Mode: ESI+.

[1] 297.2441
67.0530 [100] <C5H7+>
81.0687 [73] <C6H9+>
55.0536 [44] <C4H7+>
43.0533 [44] <C3H7+>
55.0161 [43]
69.0698 [35] <C5H9+>
41.0368 [32]
83.0831 [30]
79.0539 [29] <C6H7+>
111.0825 [17]
121.0988 [17]
Assignment: Composition C18H33O3+; not identified further. Confidence 1.00. tR 484 s.

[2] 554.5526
88.0754 [100]
311.2959 [82]
270.2789 [63]
57.0691 [60] <C4H9+>
298.3090 [57] <C19H40NO+>
70.0642 [54]
283.2610 [45] <C18H35O2+>
102.0893 [25]
97.0995 [23] <C7H13+>
85.1007 [20] <C6H13+>
95.0840 [19] <C7H11+>
244.2639 [17]
69.0680 [17]
316.3197 [9] <C19H42NO2+>
71.0842 [8] <C5H11+>
507.0173 [7]
97.0647 [5] <C6H9O+>
269.0737 [5]
Assignment: Composition C35H72NO3+; not identified further. Confidence 0.99. tR 483 s.

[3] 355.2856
337.2736 [100]
245.2260 [92] <C18H29+>
263.2367 [90]
355.2822 [69] <C21H39O4+ precursor>
109.1000 [14] <C8H13+>
81.0691 [13] <C6H9+>
135.1163 [12] <C10H15+>
67.0533 [11]
163.1476 [11] <C12H19+>
123.1152 [11] <C9H15+>
175.1483 [9]
121.0996 [9] <C9H13+>
95.0833 [9]
161.1323 [8] <C12H17+>
97.0647 [7] <C6H9O+>
97.1003 [7] <C7H13+>
111.1157 [7] <C8H15+>
265.2520 [6] <C18H33O+ loss of C3H6O3>
Assignment: Lipid MG 18:2 (C21H38O4, [M+H]+), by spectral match. Double-bond position and branching are not determined. tR 495 s.

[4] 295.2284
83.0845 [100] <C6H11+>
81.0693 [92] <C6H9+>
95.0848 [82] <C7H11+>
67.0526 [58]
93.0687 [52] <C7H9+>
277.2144 [50] <C18H29O2+ loss of H2O>
111.0786 [45]
109.0999 [44] <C8H13+>
55.0540 [40] <C4H7+>
133.1006 [24] <C10H13+>
105.0691 [23] <C8H9+>
79.0529 [22] <C6H7+>
121.1013 [21] <C9H13+>
203.1401 [21]
69.0684 [20] <C5H9+>
135.1163 [20] <C10H15+>
241.1898 [18]
120.0799 [15]
Assignment: Level 3: C18H30O3 | [M+H]+ | FA 18:3;O or isomer. Only the carbons, unsaturation and extra oxygens of the chain are known. tR 460 s.

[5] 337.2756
93.0687 [100] <C7H9+>
67.0529 [73] <C5H7+>
41.0372 [65]
69.0688 [59] <C5H9+>
55.0530 [42] <C4H7+>
133.1013 [38]
79.0533 [36] <C6H7+>
119.0846 [35] <C9H11+>
105.0688 [35] <C8H9+>
43.0520 [35]
95.0468 [34]
169.0995 [32] <C13H13+>
85.0629 [31]
147.1146 [24]
107.0838 [23] <C8H11+>
77.0378 [20] <C6H5+>
109.0631 [18] <C7H9O+>
83.0476 [14] <C5H7O+>
Assignment: Composition C21H37O3+; not identified further. Confidence 0.97. tR 444 s.

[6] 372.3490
88.0748 [100] <C4H10NO+>
70.0639 [55] <C4H8N+>
106.0846 [29] <C4H12NO2+>
44.0483 [28] <C2H6N+>
42.0326 [27] <C2H4N+>
43.0533 [15] <C3H7+>
57.0695 [14] <C4H9+>
69.0687 [11] <C5H9+>
45.0322 [9]
67.0534 [8] <C5H7+>
311.2911 [7] <C20H39O2+ loss of C2H7NO>
71.0847 [7] <C5H11+>
68.0486 [7] <C4H6N+>
83.0831 [4]
73.0269 [3]
41.0382 [3]
103.0632 [3]
55.0520 [2]
Assignment: Likely formula C22H45NO3 ([M+H]+, ion C22H46NO3+). Class: Fatty Acyls. Confidence 0.99. tR 487 s.
Possible structures for C22H45NO3 [M+H]+ (probability): N,N-bis(2-hydroxyethyl)octadecanamide, CCCCCCCCCCCCCCCCCC(=O)N(CCO)CCO 24% | other 76%

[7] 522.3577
184.0731 [100]
104.1062 [90] <C5H14NO+>
522.3550 [86] <C26H53NO7P+ precursor>
504.3446 [19]
86.0958 [7] <C5H12N+>
124.9978 [3]
258.1093 [3]
339.2900 [1]
105.1026 [1]
Assignment: Fragments are those of a lysophosphatidylcholine. Mass fits LPC 18:1, C26H52NO7P, as [M+H]+. Double-bond position and branching are not determined. tR 437 s.

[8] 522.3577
184.0731 [100]
104.1063 [79] <C5H14NO+>
86.0957 [42] <C5H12N+>
124.9990 [21] <C2H6O4P+>
60.0802 [11] <C3H10N+>
166.0619 [7] <C5H13NO3P+>
98.9826 [3]
57.0688 [3]
71.0724 [2]
339.2890 [2]
81.0692 [2]
69.0686 [2]
105.1102 [2]
45.0321 [2]
55.0523 [1]
45.0566 [1]
83.0841 [1]
93.0694 [1]
Assignment: Level 3: LPC 18:1 | C26H52NO7P | [M+H]+. The chain is known only by its carbons and double bonds. tR 437 s.

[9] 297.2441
83.0852 [100] <C6H11+>
79.0530 [88] <C6H7+>
109.1000 [86] <C8H13+>
95.0850 [62] <C7H11+>
123.1144 [62]
121.1029 [48]
149.1298 [48]
67.0519 [46]
195.1703 [42]
69.0690 [36] <C5H9+>
251.2342 [35] <C17H31O+ loss of CH2O2>
107.0843 [32] <C8H11+>
93.0682 [32] <C7H9+>
55.0175 [29] <C3H3O+>
55.0539 [27] <C4H7+>
166.1664 [22]
135.1160 [17] <C10H15+>
97.0646 [16] <C6H9O+>
Assignment: Composition C18H33O3+; not identified further. Confidence 1.00. tR 484 s.

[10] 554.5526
311.2936 [100] <C20H39O2+>
88.0742 [70]
57.0684 [43]
283.2630 [39]
270.2796 [39]
71.0846 [32] <C5H11+>
43.0536 [28] <C3H7+>
106.0844 [22]
298.3122 [15]
45.0332 [11] <C2H5O+>
59.0480 [10] <C3H7O+>
95.0835 [10]
288.2898 [9]
69.0685 [7] <C5H9+>
312.2997 [7]
103.0377 [7] <C4H7O3+>
554.5487 [6] <C35H72NO3+ precursor>
277.2131 [6]
Assignment: Composition C35H72NO3+; not identified further. Confidence 0.99. tR 499 s.

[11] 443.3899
43.0538 [100] <C3H7+>
107.0844 [94] <C8H11+>
147.1146 [49]
109.0997 [43] <C8H13+>
145.0968 [31]
127.1091 [27]
93.0688 [26] <C7H9+>
81.0683 [24] <C6H9+>
123.1155 [24] <C9H15+>
95.0857 [21] <C7H11+>
57.0685 [19] <C4H9+>
87.0443 [17] <C4H7O2+>
159.1171 [17]
135.1161 [15] <C10H15+>
45.0331 [15] <C2H5O+>
79.0526 [15]
173.1330 [14]
201.0909 [14]
Assignment: Composition C30H51O2+; not identified further. Confidence 1.00. tR 470 s.
Possible structures for C30H52O3 [M+H-H2O]+ (probability): Protopanaxadiol, CC(C)=CCCC(C)(O)C1CCC2(C)C1C(O)CC1C3(C)CCC(O)C(C)(C)C3CCC12C 26% | other 74%

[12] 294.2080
161.0948 [100] <C11H13O+>
221.1165 [63] <C13H17O3+ loss of C4H11N>
57.0686 [54] <C4H9+>
175.1124 [28]
203.1069 [23]
81.0692 [13] <C6H9+>
165.0565 [12]
79.0528 [12] <C6H7+>
179.1058 [9] <C11H15O2+>
121.0822 [8]
201.0074 [6]
85.0277 [4] <C4H5O2+>
161.1326 [3]
154.0180 [2]
272.8856 [2]
44.0528 [2]
221.1470 [1]
203.1353 [1]
Assignment: Composition C17H28NO3+; not identified further. Confidence 1.00. tR 455 s.

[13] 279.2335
67.0533 [100] <C5H7+>
81.0690 [70] <C6H9+>
95.0840 [52] <C7H11+>
109.0996 [37] <C8H13+>
149.0201 [25]
137.1315 [12] <C10H17+>
62.9980 [9]
41.0371 [8]
149.1334 [8]
83.0832 [7]
223.1667 [6] <C14H23O2+ loss of C4H8>
107.0831 [6]
123.1152 [6] <C9H15+>
121.0984 [5]
233.0686 [5]
161.1303 [5]
91.0521 [5]
93.0684 [5] <C7H9+>
Assignment: Composition C18H31O2+; not identified further. Class: Fatty Acyls. Confidence 1.00. tR 502 s.

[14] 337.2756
277.2151 [100] <C18H29O2+ loss of C3H8O>
259.2046 [32] <C18H27O+ loss of C3H10O2>
319.2642 [23]
193.1203 [20] <C12H17O2+>
217.1944 [19] <C16H25+>
165.1635 [18] <C12H21+>
179.1043 [15] <C11H15O2+>
221.1529 [14] <C14H21O2+>
81.0691 [13] <C6H9+>
109.0994 [13] <C8H13+>
111.1157 [13] <C8H15+>
105.0692 [12] <C8H9+>
147.1154 [12] <C11H15+>
241.1935 [11] <C18H25+ loss of C3H12O3>
199.1456 [10]
207.1357 [9] <C13H19O2+>
99.0422 [8]
167.1047 [8] <C10H15O2+>
Assignment: Composition C21H37O3+; not identified further. Confidence 0.97. tR 444 s.

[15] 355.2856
81.0690 [100] <C6H9+>
109.0996 [60] <C8H13+>
355.2820 [57] <C21H39O4+ precursor>
95.0843 [39] <C7H11+>
57.0690 [31] <C4H9+>
263.2365 [30] <C18H31O+ loss of C3H8O3>
83.0846 [23] <C6H11+>
119.0844 [20] <C9H11+>
163.1461 [19] <C12H19+>
245.2265 [18]
123.1163 [18] <C9H15+>
93.0686 [18] <C7H9+>
107.0841 [18] <C8H11+>
121.1010 [15] <C9H13+>
97.0994 [15]
133.0993 [13] <C10H13+>
69.0678 [12]
147.1144 [11]
Assignment: Composition C21H39O4+; not identified further. Confidence 1.00. tR 493 s.

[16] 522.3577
184.0733 [100] <C12H10NO+>
522.3546 [78] <C26H53NO7P+ precursor>
104.1064 [73] <C5H14NO+>
504.3434 [23] <C26H51NO6P+ loss of H2O>
60.0802 [14] <C3H10N+>
86.0955 [9] <C5H12N+>
58.0642 [6] <C3H8N+>
369.1645 [4]
481.2078 [4]
345.1932 [4]
232.0560 [3]
505.2716 [3]
185.2236 [3]
339.7976 [2]
393.2242 [2]
184.2182 [2]
506.4135 [2]
Assignment: [M+H]+ of LPC 18:1, C26H52NO7P (rule-based lipid annotation). The chain is known only by its carbons and double bonds. tR 444 s.

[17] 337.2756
277.2149 [100] <C18H29O2+ loss of C3H8O>
259.2043 [16] <C18H27O+ loss of C3H10O2>
149.1312 [13] <C11H17+>
163.1106 [13] <C11H15O+>
241.1916 [13]
71.0841 [11] <C5H11+>
147.1139 [11]
193.1188 [10]
163.1464 [10] <C12H19+>
109.0998 [9] <C8H13+>
105.0685 [9] <C8H9+>
217.1949 [9]
67.0522 [8]
319.2614 [8] <C21H35O2+ loss of H2O>
121.1004 [8] <C9H13+>
117.0509 [7]
207.1394 [6]
173.1320 [6] <C13H17+>
Assignment: Composition C21H37O3+; not identified further. Confidence 0.99. tR 443 s.

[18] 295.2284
93.0686 [100] <C7H9+>
67.0523 [89]
55.0529 [70] <C4H7+>
41.0370 [61]
81.0691 [53] <C6H9+>
105.0685 [47] <C8H9+>
79.0529 [43] <C6H7+>
180.9075 [35]
65.0380 [30] <C5H5+>
69.0684 [29]
43.0530 [21] <C3H7+>
115.0548 [15]
57.0702 [10] <C4H9+>
109.0629 [5]
56.0386 [4]
Assignment: Composition C18H31O3+; not identified further. Confidence 1.00. tR 461 s.

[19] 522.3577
184.0730 [100] <C5H15NO4P+>
86.0957 [41] <C5H12N+>
60.0797 [40] <C3H10N+>
104.1055 [38] <C5H14NO+>
124.9974 [25]
45.0314 [14]
59.0480 [10] <C3H7O+>
403.2455 [6]
121.0991 [6]
97.0641 [5] <C6H9O+>
71.0725 [5]
184.0354 [4]
166.0601 [3]
67.0519 [3]
421.4054 [2]
450.5354 [1]
Assignment: Lipid: LPC 18:1 (C26H52NO7P, [M+H]+). tR 444 s.

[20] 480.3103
339.2893 [100]
480.3079 [86] <C23H47NO7P+ precursor>
462.2986 [42]
44.0484 [40] <C2H6N+>
62.0593 [34] <C2H8NO+>
340.2936 [10]
155.0103 [9]
419.2535 [7] <C21H40O6P+ loss of C2H7NO>
463.3005 [7]
463.1519 [7]
308.2959 [5]
462.5428 [3]
340.0659 [3]
355.8089 [3]
463.3588 [2]
477.8461 [2]
340.7418 [1]
462.4169 [1]
Assignment: [M+H]+ of LPE 18:1, C23H46NO7P (rule-based lipid annotation). The chain is known only by its carbons and double bonds. tR 438 s.

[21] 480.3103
339.2889 [100] <C21H39O3+>
44.0486 [84] <C2H6N+>
62.0601 [35] <C2H8NO+>
83.0856 [16] <C6H11+>
155.0089 [16] <C3H8O5P+>
382.0111 [11]
308.2898 [9]
265.2554 [7]
107.0829 [6]
340.3848 [4]
69.0679 [3]
339.9577 [3]
462.2986 [3]
339.3341 [2]
340.7802 [2]
339.3795 [2]
Assignment: Level 3: LPE 18:1 | C23H46NO7P | [M+H]+. Double-bond position and branching are not determined. tR 440 s.

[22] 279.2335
81.0691 [100] <C6H9+>
109.1007 [78] <C8H13+>
95.0839 [72] <C7H11+>
149.0219 [54]
67.0534 [53] <C5H7+>
123.1163 [50] <C9H15+>
69.0693 [27] <C5H9+>
169.0151 [22]
113.0555 [22]
147.1141 [20]
79.0528 [18] <C6H7+>
133.0988 [14]
249.1113 [11]
151.1136 [11]
101.0931 [9]
97.0987 [9]
108.9509 [7]
85.1001 [6] <C6H13+>
Assignment: Composition C18H31O2+; not identified further. Confidence 1.00. tR 503 s.

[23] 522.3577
184.0732 [100]
104.1065 [84] <C5H14NO+>
86.0959 [64] <C5H12N+>
60.0805 [27] <C3H10N+>
124.9984 [13] <C2H6O4P+>
55.0531 [5] <C4H7+>
166.0622 [4] <C5H13NO3P+>
339.2853 [4] <C21H39O3+>
69.0682 [3]
98.9845 [3]
504.3441 [3]
57.0330 [3]
71.0844 [3]
83.0494 [3]
87.0989 [2]
181.0240 [2]
81.0691 [2]
95.0832 [2]
Assignment: Fragments are those of a lysophosphatidylcholine. Mass fits LPC 18:1, C26H52NO7P, as [M+H]+. tR 440 s.

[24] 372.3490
88.0750 [100] <C4H10NO+>
70.0644 [76] <C4H8N+>
57.0684 [45]
106.0850 [42] <C4H12NO2+>
42.0329 [22] <C2H4N+>
44.0484 [18] <C2H6N+>
43.0525 [10]
311.2914 [9] <C20H39O2+ loss of C2H7NO>
41.0371 [8]
67.0529 [6] <C5H7+>
45.0327 [6] <C2H5O+>
81.0691 [4]
83.0854 [3]
71.0843 [3]
97.0992 [2]
111.1159 [2]
79.0541 [2]
88.0270 [2]
Assignment: Likely formula C22H45NO3 ([M+H]+, ion C22H46NO3+). Class: Fatty Acyls. Confidence 0.99. tR 486 s.
Possible structures for C22H45NO3 [M+H]+ (probability): N,N-bis(2-hydroxyethyl)octadecanamide, CCCCCCCCCCCCCCCCCC(=O)N(CCO)CCO 24% | other 76%

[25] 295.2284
93.0684 [100] <C7H9+>
95.0844 [64] <C7H11+>
69.0686 [52] <C5H9+>
91.0529 [38] <C7H7+>
109.0996 [37] <C8H13+>
81.0690 [25] <C6H9+>
83.0474 [21]
111.0789 [20] <C7H11O+>
71.0840 [17] <C5H11+>
165.1234 [17]
55.0160 [15]
85.0629 [15]
67.0533 [15] <C5H7+>
249.2206 [15] <C17H29O+ loss of CH2O2>
83.0852 [14] <C6H11+>
137.0953 [14] <C9H13O+>
95.0458 [13]
69.0327 [13] <C4H5O+>
Assignment: Likely formula C18H30O3 ([M+H]+, ion C18H31O3+). Confidence 0.85. tR 449 s.

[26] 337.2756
93.0686 [100] <C7H9+>
79.0534 [57] <C6H7+>
95.0843 [48] <C7H11+>
105.0690 [48] <C8H9+>
107.0836 [46]
91.0528 [44] <C7H7+>
41.0375 [44] <C3H5+>
67.0524 [29]
69.0683 [28]
83.0855 [26] <C6H11+>
55.0164 [25]
129.0711 [22]
119.0850 [21] <C9H11+>
143.0846 [20] <C11H11+>
81.0699 [13] <C6H9+>
133.0990 [10]
68.0548 [9]
187.1100 [8]
Assignment: Composition C21H37O3+; not identified further. Confidence 0.99. tR 446 s.

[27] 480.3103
480.3088 [100] <C23H47NO7P+ precursor>
339.2886 [90] <C21H39O3+>
462.2986 [65]
62.0598 [52] <C2H8NO+>
97.0991 [22]
44.0485 [21] <C2H6N+>
419.2529 [14] <C21H40O6P+ loss of C2H7NO>
342.8121 [11]
408.2286 [10]
340.3869 [8]
97.1091 [8]
462.9004 [5]
308.2916 [5] <C20H38NO+>
388.7550 [3]
142.0241 [3]
346.3471 [3]
438.4626 [2]
339.6519 [1]
Assignment: Level 3: LPE 18:1 | C23H46NO7P | [M+H]+. The chain is known only by its carbons and double bonds. tR 440 s.

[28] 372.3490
88.0744 [100] <C4H10NO+>
70.0641 [80] <C4H8N+>
57.0685 [33] <C4H9+>
71.0844 [28] <C5H11+>
43.0531 [21] <C3H7+>
106.0847 [20] <C4H12NO2+>
45.0329 [11] <C2H5O+>
44.0482 [9] <C2H6N+>
311.2950 [8]
95.0830 [8]
42.0326 [6] <C2H4N+>
59.0480 [3]
41.0369 [2]
88.1044 [2]
89.0808 [2]
312.1606 [2]
347.7630 [1]
Assignment: Likely formula C22H45NO3 ([M+H]+, ion C22H46NO3+). Class: Fatty Acyls. Confidence 1.00. tR 488 s.
Possible structures for C22H45NO3 [M+H]+ (probability): N,N-bis(2-hydroxyethyl)octadecanamide, CCCCCCCCCCCCCCCCCC(=O)N(CCO)CCO 24% | other 76%

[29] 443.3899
109.1004 [100] <C8H13+>
133.1002 [42] <C10H13+>
220.0549 [33]
175.1482 [33]
71.0493 [29] <C4H7O+>
123.1154 [24] <C9H15+>
167.1420 [23] <C11H19O+>
105.0687 [22] <C8H9+>
119.0829 [22]
189.1627 [19] <C14H21+>
259.2401 [18] <C19H31+>
199.1461 [18] <C15H19+>
163.1472 [18] <C12H19+>
153.1264 [17] <C10H17O+>
43.0540 [17] <C3H7+>
90.0628 [17]
217.1974 [15]
191.1813 [14]
Assignment: Composition C30H51O2+; not identified further. Class: Prenol lipids. Confidence 0.99. tR 470 s.
Possible structures for C30H50O2 [M+H]+ (probability): Betulin, C=C(C)C1CCC2(CO)CCC3(C)C(CCC4C5(C)CCC(O)C(C)(C)C5CCC43C)C12 10% | Calenduladiol, C=C(C)C1CCC2(C)C(O)CC3(C)C(CCC4C5(C)CCC(O)C(C)(C)C5CCC43C)C12 7% | Arnidiol, C=C1CCC2(C)C(O)CC3(C)C(CCC4C5(C)CCC(O)C(C)(C)C5CCC43C)C2C1C 7% | other 76%

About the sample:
Sample origin: Aspergillus christenseniae
MS platform: 6545 Q-TOF LC/MS
Strain: IBT 22043
Setting: agar plate screening
Medium: malt extract autolysate agar (Oxoid)
Dataset: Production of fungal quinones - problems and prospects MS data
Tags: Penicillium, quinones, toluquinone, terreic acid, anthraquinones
